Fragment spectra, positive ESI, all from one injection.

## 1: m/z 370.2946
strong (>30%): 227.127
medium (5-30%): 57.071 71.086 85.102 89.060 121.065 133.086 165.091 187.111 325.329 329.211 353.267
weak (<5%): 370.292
Ion C21H40NO4+, likely [M+NH4]+ of C21H36O4; structure open. Likely class: Phenol ethers. Confidence 0.94. RT 1020 s.
Peak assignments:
370.292: C21H40NO4+ (precursor)
353.267: C21H37O4+ (NH3 lost)
227.127: C12H19O4+ (C9H21N lost)
187.111: C13H15O+ (C8H25NO3 lost)
165.091: C10H13O2+
121.065: C8H9O+
85.102: C6H13+
71.086: C5H11+
57.071: C4H9+
Candidates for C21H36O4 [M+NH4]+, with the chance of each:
CCCCCCC(C)(C)c1ccc(OCCOCCOCCO)cc1, p=0.29
not listed, p=0.71

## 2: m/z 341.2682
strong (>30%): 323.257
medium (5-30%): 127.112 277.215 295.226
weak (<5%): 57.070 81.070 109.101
Ion C20H37O4+, likely [M+H]+ of C20H36O4; structure open. Confidence 0.86. RT 1035 s.
Peak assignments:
323.257: C20H35O3+ (H2O lost)
295.226: C18H31O3+ (C2H6O lost)
277.215: C18H29O2+ (C2H8O2 lost)
127.112: C8H15O+
81.070: C6H9+
57.070: C4H9+

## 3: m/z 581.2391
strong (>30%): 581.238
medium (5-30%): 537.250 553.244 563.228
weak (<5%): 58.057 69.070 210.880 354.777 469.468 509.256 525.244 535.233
Ion C33H33N4O6+, likely [M+H]+ of C33H32N4O6; structure open. Confidence 0.90. RT 1006 s.
Peak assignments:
581.238: C33H33N4O6+ (precursor)
563.228: C33H31N4O5+ (H2O lost)
553.244: C32H33N4O5+ (CO lost)
537.250: C32H33N4O4+ (CO2 lost)
535.233: C32H31N4O4+ (CH2O2 lost)
509.256: C31H33N4O3+ (C2O3 lost)
69.070: C5H9+
Candidates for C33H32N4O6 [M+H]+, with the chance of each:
CCC1=C(C)c2cc3nc(cc4[nH]c(c5c6[nH]c(cc1n2)c(C)c6C(=O)OC5=O)C(CCC(=O)O)C4C)C(C)=C3C(C)=O, p=0.14
not listed, p=0.86

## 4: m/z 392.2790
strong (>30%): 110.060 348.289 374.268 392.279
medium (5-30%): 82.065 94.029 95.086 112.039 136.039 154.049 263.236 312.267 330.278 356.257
Composition C23H38NO4+; not identified further. Confidence 0.96. RT 1060 s.
Peak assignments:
392.279: C23H38NO4+ (precursor)
374.268: C23H36NO3+ (H2O lost)
356.257: C23H34NO2+ (2 H2O lost)
348.289: C22H38NO2+ (CO2 lost)
330.278: C22H36NO+ (CH2O3 lost)
312.267: C22H34N+ (CH4O4 lost)
263.236: C18H31O+ (C5H7NO3 lost)
154.049: C7H8NO3+
136.039: C7H6NO2+
112.039: C5H6NO2+
110.060: C6H8NO+
95.086: C7H11+
94.029: C5H4NO+
82.065: C5H8N+

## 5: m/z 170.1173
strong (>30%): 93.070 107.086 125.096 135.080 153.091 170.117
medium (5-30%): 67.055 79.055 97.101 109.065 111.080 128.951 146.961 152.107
Composition C9H16NO2+; not identified further. Confidence 1.00. RT 1021 s.
Peak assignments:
170.117: C9H16NO2+ (precursor)
153.091: C9H13O2+ (NH3 lost)
152.107: C9H14NO+ (H2O lost)
135.080: C9H11O+ (H2O + NH3 lost)
125.096: C8H13O+ (CH3NO lost)
111.080: C7H11O+ (C2H5NO lost)
109.065: C7H9O+ (C2H7NO lost)
107.086: C8H11+ (CH5NO2 lost)
97.101: C7H13+ (C2H3NO2 lost)
93.070: C7H9+ (C2H7NO2 lost)
79.055: C6H7+ (C3H9NO2 lost)
67.055: C5H7+ (C4H9NO2 lost)

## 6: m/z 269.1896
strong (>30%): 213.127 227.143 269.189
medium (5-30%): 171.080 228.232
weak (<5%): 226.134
Composition C19H25O+; not identified further. Confidence 1.00. RT 1016 s.
Peak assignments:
269.189: C19H25O+ (precursor)
227.143: C16H19O+ (C3H6 lost)
213.127: C15H17O+ (C4H8 lost)
171.080: C12H11O+ (C7H14 lost)

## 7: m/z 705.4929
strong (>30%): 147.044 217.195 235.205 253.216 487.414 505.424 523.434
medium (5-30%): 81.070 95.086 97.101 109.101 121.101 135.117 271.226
Ion C41H69O9+, likely [M+H]+ of C41H68O9; structure open. Confidence 0.78. RT 1024 s.
Peak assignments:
523.434: C32H59O5+ (C9H10O4 lost)
505.424: C32H57O4+
487.414: C32H55O3+
271.226: C16H31O3+
253.216: C16H29O2+
235.205: C16H27O+
217.195: C16H25+
147.044: C9H7O2+
135.117: C10H15+
121.101: C9H13+
109.101: C8H13+
97.101: C7H13+
95.086: C7H11+
81.070: C6H9+

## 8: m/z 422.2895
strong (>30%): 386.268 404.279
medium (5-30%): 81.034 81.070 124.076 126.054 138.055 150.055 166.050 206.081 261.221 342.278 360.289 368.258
Composition C24H40NO5+; not identified further. Confidence 0.99. RT 980 s.
Peak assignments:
404.279: C24H38NO4+ (H2O lost)
386.268: C24H36NO3+ (2 H2O lost)
368.258: C24H34NO2+ (3 H2O lost)
360.289: C23H38NO2+ (CH2O3 lost)
342.278: C23H36NO+ (CH4O4 lost)
261.221: C18H29O+ (C6H11NO4 lost)
206.081: C11H12NO3+
166.050: C8H8NO3+
150.055: C8H8NO2+
138.055: C7H8NO2+
126.054: C6H8NO2+
124.076: C7H10NO+
81.070: C6H9+
81.034: C5H5O+

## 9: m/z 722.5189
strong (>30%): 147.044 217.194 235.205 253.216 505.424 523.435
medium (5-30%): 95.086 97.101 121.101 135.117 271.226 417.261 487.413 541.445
Ion C41H72NO9+, likely [M+NH4]+ of C41H68O9; structure open. Confidence 0.97. RT 1025 s.
Peak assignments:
541.445: C32H61O6+ (C9H11NO3 lost)
523.435: C32H59O5+ (C9H13NO4 lost)
505.424: C32H57O4+
487.413: C32H55O3+
271.226: C16H31O3+
253.216: C16H29O2+
235.205: C16H27O+
217.194: C16H25+
147.044: C9H7O2+
135.117: C10H15+
121.101: C9H13+
97.101: C7H13+
95.086: C7H11+

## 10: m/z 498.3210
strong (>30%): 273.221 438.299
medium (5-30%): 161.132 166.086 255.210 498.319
Composition C30H44NO5+; not identified further. Confidence 0.99. RT 1047 s.
Peak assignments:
498.319: C30H44NO5+ (precursor)
438.299: C28H40NO3+ (C2H4O2 lost)
273.221: C19H29O+
255.210: C19H27+
166.086: C9H12NO2+
161.132: C12H17+

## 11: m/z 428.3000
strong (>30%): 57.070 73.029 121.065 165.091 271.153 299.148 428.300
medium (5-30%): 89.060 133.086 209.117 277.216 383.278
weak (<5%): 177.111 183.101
Ion C23H42NO6+, likely [M+NH4]+ of C23H38O6; structure open. Confidence 0.90. RT 1029 s.
Peak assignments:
428.300: C23H42NO6+ (precursor)
383.278: C22H39O5+ (CH3NO lost)
299.148: C15H23O6+ (C8H19N lost)
277.216: C18H29O2+ (C5H13NO4 lost)
271.153: C14H23O5+ (C9H19NO lost)
209.117: C12H17O3+
165.091: C10H13O2+
121.065: C8H9O+
73.029: C3H5O2+
57.070: C4H9+
Candidates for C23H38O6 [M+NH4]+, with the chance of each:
CC(C)(C)CC(C)(C)c1ccc(OCCOCCOCCOCCOC=O)cc1 (in silico), p=0.19
not listed, p=0.81

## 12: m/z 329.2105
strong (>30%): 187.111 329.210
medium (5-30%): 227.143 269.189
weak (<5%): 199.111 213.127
Composition C21H29O3+; not identified further. Confidence 1.00. RT 1019 s.
Peak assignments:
329.210: C21H29O3+ (precursor)
269.189: C19H25O+ (C2H4O2 lost)
227.143: C16H19O+ (C5H10O2 lost)
187.111: C13H15O+ (C8H14O2 lost)

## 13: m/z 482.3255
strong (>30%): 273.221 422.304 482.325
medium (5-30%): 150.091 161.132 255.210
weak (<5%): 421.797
Ion C30H44NO4+, likely [M+H]+ of C30H43NO4; structure open. Confidence 0.71. RT 970 s.
Peak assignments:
482.325: C30H44NO4+ (precursor)
422.304: C28H40NO2+ (C2H4O2 lost)
273.221: C19H29O+
255.210: C19H27+
161.132: C12H17+
150.091: C9H12NO+

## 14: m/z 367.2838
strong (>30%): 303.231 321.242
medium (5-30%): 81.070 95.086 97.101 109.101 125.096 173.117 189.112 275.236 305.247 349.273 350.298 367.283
Composition C22H39O4+; not identified further. Confidence 0.99. RT 1015 s.
Peak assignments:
367.283: C22H39O4+ (precursor)
349.273: C22H37O3+ (H2O lost)
321.242: C20H33O3+ (C2H6O lost)
305.247: C20H33O2+ (C2H6O2 lost)
303.231: C20H31O2+ (C2H8O2 lost)
275.236: C19H31O+ (C3H8O3 lost)
189.112: C9H17O4+ (C13H22 lost)
173.117: C9H17O3+ (C13H22O lost)
125.096: C8H13O+
109.101: C8H13+
97.101: C7H13+
95.086: C7H11+
81.070: C6H9+

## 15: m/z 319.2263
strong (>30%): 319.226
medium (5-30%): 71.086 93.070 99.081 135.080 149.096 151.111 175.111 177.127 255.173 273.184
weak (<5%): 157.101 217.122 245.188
Composition C20H31O3+; not identified further. Confidence 0.99. RT 969 s.
Peak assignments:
319.226: C20H31O3+ (precursor)
273.184: C18H25O2+ (C2H6O lost)
255.173: C18H23O+ (C2H8O2 lost)
217.122: C14H17O2+ (C6H14O lost)
177.127: C12H17O+ (C8H14O2 lost)
175.111: C12H15O+ (C8H16O2 lost)
157.101: C12H13+ (C8H18O3 lost)
151.111: C10H15O+ (C10H16O2 lost)
149.096: C10H13O+ (C10H18O2 lost)
135.080: C9H11O+ (C11H20O2 lost)
99.081: C6H11O+
93.070: C7H9+
71.086: C5H11+

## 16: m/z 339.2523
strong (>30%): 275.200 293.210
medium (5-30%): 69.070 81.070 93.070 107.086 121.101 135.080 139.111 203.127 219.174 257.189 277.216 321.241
Composition C20H35O4+; not identified further. Confidence 0.99. RT 977 s.
Peak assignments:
321.241: C20H33O3+ (H2O lost)
293.210: C18H29O3+ (C2H6O lost)
277.216: C18H29O2+ (C2H6O2 lost)
275.200: C18H27O2+ (C2H8O2 lost)
257.189: C18H25O+ (C2H10O3 lost)
219.174: C15H23O+ (C5H12O3 lost)
203.127: C10H19O4+ (C10H16 lost)
139.111: C9H15O+
135.080: C9H11O+
121.101: C9H13+
107.086: C8H11+
93.070: C7H9+
81.070: C6H9+
69.070: C5H9+

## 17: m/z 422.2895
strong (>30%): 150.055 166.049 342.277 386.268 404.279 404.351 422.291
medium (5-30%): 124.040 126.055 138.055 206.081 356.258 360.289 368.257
Composition C24H40NO5+; not identified further. Confidence 0.99. RT 1026 s.
Peak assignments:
422.291: C24H40NO5+ (precursor)
404.279: C24H38NO4+ (H2O lost)
386.268: C24H36NO3+ (2 H2O lost)
368.257: C24H34NO2+ (3 H2O lost)
360.289: C23H38NO2+ (CH2O3 lost)
356.258: C23H34NO2+ (CH6O3 lost)
206.081: C11H12NO3+
166.049: C8H8NO3+
150.055: C8H8NO2+
138.055: C7H8NO2+
126.055: C6H8NO2+
124.040: C6H6NO2+

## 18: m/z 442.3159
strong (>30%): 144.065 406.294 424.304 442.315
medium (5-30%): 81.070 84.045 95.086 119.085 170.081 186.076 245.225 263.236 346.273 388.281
Composition C24H44NO6+; not identified further. Confidence 0.98. RT 1004 s.
Peak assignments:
442.315: C24H44NO6+ (precursor)
424.304: C24H42NO5+ (H2O lost)
406.294: C24H40NO4+ (2 H2O lost)
346.273: C22H36NO2+ (C2H8O4 lost)
263.236: C18H31O+ (C6H13NO5 lost)
245.225: C18H29+ (C6H15NO6 lost)
186.076: C8H12NO4+
170.081: C8H12NO3+
144.065: C6H10NO3+
119.085: C9H11+
95.086: C7H11+
84.045: C4H6NO+
81.070: C6H9+

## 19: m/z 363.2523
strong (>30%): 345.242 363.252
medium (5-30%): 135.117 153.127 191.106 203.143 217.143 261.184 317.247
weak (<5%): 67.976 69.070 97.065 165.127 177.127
Composition C22H35O4+; not identified further. Confidence 1.00. RT 1075 s.
Peak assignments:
363.252: C22H35O4+ (precursor)
345.242: C22H33O3+ (H2O lost)
317.247: C21H33O2+ (CH2O2 lost)
261.184: C17H25O2+ (C5H10O2 lost)
217.143: C11H21O4+ (C11H14 lost)
203.143: C14H19O+ (C8H16O3 lost)
191.106: C12H15O2+ (C10H20O2 lost)
165.127: C11H17O+ (C11H18O3 lost)
153.127: C10H17O+
135.117: C10H15+

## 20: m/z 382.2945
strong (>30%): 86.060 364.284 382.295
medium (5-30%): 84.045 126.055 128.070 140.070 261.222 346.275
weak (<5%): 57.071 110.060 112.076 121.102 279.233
Composition C22H40NO4+; not identified further. Confidence 0.97. RT 1032 s.
Peak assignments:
382.295: C22H40NO4+ (precursor)
364.284: C22H38NO3+ (H2O lost)
346.275: C22H36NO2+ (2 H2O lost)
261.222: C18H29O+ (C4H11NO3 lost)
140.070: C7H10NO2+
128.070: C6H10NO2+
126.055: C6H8NO2+
121.102: C9H13+
112.076: C6H10NO+
110.060: C6H8NO+
86.060: C4H8NO+
84.045: C4H6NO+
57.071: C4H9+

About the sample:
Sample origin: Solanum pseudoquina
Acquired on: Q Exactive Plus
Preparation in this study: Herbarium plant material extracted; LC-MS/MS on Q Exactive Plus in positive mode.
Material: herbarium plant specimen
Method: positive mode, Q Exactive Plus
Project: RFA Herbarium Solanum samples 2018
